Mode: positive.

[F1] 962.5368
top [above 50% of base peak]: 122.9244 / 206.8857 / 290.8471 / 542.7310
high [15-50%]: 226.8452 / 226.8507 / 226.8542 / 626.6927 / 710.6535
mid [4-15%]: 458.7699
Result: Not annotated. Collision energy 30.

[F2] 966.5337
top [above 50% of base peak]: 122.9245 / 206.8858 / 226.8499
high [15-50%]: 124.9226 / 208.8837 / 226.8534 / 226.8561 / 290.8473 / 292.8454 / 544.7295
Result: Unknown. Collision energy 30.

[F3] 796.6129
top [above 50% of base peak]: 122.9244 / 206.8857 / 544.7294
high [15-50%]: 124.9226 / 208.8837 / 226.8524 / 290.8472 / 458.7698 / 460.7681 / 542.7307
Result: No annotation. Collision energy 30.

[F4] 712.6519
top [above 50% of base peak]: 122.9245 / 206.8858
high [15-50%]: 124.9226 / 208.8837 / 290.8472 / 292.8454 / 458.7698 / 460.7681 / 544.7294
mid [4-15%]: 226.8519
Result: Unknown. Collision energy 30.

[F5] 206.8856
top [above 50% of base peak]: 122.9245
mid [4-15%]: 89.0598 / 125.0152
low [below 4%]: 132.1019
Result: Unknown. Collision energy 30.

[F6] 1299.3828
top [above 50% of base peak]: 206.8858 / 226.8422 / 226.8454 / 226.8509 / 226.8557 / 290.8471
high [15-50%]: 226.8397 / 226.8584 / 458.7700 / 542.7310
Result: Unassigned. Collision energy 30.

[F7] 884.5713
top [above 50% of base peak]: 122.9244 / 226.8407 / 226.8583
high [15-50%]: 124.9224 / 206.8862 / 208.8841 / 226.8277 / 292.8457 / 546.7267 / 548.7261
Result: Not annotated. Collision energy 30.

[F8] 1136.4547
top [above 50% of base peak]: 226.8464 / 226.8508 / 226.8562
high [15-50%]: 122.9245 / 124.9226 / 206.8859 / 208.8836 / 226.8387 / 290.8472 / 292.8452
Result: No confident match or formula. Collision energy 30.

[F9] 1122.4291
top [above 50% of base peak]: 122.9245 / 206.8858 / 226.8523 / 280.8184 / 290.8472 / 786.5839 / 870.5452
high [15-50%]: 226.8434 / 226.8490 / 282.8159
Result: No annotation. Collision energy 30.

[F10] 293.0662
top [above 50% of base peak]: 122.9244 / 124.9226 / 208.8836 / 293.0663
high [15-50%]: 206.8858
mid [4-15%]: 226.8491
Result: Unassigned. Collision energy 30.

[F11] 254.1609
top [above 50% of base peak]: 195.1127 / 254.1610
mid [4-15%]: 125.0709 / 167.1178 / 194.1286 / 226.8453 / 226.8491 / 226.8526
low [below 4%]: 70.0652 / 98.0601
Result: Peaks explained: 195.1127 C10H15N2O2+, 167.1178 C9H15N2O+. Ion formula C11H20N5O2+; adduct and structure open. Class: Carboxylic acids and derivatives. Collision energy 30.

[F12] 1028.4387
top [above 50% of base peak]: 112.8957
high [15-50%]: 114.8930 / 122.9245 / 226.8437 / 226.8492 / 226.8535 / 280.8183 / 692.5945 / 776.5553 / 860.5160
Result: Not annotated. Collision energy 30.

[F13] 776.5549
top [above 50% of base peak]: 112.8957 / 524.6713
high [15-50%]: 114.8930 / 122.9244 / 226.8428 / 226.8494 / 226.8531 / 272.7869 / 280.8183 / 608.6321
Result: No annotation. Collision energy 30.

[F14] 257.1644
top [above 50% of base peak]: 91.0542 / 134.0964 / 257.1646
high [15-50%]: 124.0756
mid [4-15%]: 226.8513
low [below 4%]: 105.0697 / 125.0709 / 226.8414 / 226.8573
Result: Likely formula C16H20N2O ([M+H]+, ion C16H21N2O+). Collision energy 30.

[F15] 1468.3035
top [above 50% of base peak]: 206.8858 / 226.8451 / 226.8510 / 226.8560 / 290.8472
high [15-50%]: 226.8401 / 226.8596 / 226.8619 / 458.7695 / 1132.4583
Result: No annotation. Collision energy 30.

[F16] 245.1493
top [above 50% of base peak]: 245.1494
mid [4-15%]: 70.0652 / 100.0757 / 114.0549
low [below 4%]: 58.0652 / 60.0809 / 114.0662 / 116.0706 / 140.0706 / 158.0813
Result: Assigned ions: 114.0549 C5H8NO2+, 100.0757 C5H10NO+, 70.0652 C4H8N+. Ion formula C11H21N2O4+; adduct and structure open. Class: Carboxylic acids and derivatives. Collision energy 30.

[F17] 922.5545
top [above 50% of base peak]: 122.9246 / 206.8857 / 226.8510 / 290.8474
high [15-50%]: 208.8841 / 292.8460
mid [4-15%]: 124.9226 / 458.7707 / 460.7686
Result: Not annotated. Collision energy 30.

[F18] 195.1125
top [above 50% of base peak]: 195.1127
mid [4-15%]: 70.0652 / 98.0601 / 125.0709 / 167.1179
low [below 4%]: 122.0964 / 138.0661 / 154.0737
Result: Peaks explained: 167.1179 C9H15N2O+, 125.0709 C6H9N2O+, 98.0601 C5H8NO+, 70.0652 C4H8N+. Ion formula C10H15N2O2+; adduct and structure open. Class: Carboxylic acids and derivatives. Collision energy 30.

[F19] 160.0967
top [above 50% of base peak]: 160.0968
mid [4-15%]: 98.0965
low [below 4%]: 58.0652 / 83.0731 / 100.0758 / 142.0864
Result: Likely formula C7H13NO3 ([M+H]+, ion C7H14NO3+). Collision energy 30.

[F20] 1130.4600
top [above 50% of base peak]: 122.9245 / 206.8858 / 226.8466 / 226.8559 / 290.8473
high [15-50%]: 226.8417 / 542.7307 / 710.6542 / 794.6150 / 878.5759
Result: Unassigned. Collision energy 30.

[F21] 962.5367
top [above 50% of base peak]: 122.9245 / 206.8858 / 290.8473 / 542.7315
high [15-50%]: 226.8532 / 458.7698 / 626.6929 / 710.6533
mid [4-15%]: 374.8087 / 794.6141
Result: Not annotated. Collision energy 30.

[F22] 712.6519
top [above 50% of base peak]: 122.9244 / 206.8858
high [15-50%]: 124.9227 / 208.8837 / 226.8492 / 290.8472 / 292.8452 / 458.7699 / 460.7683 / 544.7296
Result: No confident match or formula. Collision energy 30.

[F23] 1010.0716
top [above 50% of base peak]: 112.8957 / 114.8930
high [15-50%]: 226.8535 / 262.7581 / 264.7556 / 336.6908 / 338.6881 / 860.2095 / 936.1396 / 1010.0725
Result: Unassigned. Collision energy 30.

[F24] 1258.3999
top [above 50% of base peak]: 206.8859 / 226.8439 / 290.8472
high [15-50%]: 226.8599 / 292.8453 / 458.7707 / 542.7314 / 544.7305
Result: No annotation. Collision energy 30.

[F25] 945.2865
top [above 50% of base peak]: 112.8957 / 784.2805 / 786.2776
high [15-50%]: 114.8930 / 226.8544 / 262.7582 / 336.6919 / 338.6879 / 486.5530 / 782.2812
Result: Not annotated. Collision energy 30.

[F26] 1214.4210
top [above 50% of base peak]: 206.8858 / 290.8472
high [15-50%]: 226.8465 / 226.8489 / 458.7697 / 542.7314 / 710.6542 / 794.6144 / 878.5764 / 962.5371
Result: No confident match or formula. Collision energy 30.

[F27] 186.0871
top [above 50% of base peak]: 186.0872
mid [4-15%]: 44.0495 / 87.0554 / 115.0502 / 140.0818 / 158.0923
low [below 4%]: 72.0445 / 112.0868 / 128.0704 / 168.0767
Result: Ion formula C7H12N3O3+; adduct and structure open. Collision energy 30.

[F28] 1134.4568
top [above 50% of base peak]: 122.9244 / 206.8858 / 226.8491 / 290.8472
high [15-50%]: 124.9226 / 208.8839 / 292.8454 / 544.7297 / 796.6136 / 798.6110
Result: Unassigned. Collision energy 30.

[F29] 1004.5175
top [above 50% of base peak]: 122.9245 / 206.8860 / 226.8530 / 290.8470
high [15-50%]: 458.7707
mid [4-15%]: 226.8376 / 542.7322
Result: Unknown. Collision energy 30.

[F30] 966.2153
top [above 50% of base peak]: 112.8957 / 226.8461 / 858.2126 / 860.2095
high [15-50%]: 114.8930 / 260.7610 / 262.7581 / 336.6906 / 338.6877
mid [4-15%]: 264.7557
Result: Unassigned. Collision energy 30.
